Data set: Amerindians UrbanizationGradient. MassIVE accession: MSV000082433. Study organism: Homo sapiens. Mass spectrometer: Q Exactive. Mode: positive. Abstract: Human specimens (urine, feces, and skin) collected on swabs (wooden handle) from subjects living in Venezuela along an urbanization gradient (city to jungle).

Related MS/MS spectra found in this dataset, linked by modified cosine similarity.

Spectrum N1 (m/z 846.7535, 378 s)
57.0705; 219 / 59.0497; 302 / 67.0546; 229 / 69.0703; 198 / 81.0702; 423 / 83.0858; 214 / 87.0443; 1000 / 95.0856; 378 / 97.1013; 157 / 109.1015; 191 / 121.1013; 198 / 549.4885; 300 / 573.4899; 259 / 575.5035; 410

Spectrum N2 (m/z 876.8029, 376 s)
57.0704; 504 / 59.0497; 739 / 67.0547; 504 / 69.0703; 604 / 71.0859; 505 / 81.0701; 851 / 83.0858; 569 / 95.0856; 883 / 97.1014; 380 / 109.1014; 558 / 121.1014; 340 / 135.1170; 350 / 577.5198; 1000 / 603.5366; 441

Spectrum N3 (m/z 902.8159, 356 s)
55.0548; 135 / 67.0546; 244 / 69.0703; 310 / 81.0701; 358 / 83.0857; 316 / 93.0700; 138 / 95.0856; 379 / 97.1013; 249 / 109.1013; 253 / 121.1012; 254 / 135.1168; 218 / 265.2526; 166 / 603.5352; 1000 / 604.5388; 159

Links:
N2 = N1 +C2H6 (30.0494)
N3 = N2 +C2H2 (26.0130)

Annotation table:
N2: Peaks explained: 577.5198 C37H69O4+, 95.0856 C7H11+, 83.0858 C6H11+, 81.0701 C6H9+, 69.0703 C5H9+, 59.0497 C3H7O+. triacylglycerol; TG 52:2; C55H102O6; [M+NH4]+.
N1: [M+NH4]+ of TG 50:3, C53H96O6 (rule-based lipid annotation).
N3: Main product ions: 603.5352 C39H71O4+, 95.0856 C7H11+, 81.0701 C6H9+. [M+NH4]+ of TG 54:3, C57H104O6 (rule-based lipid annotation). Only the total of carbons and double bonds is known.
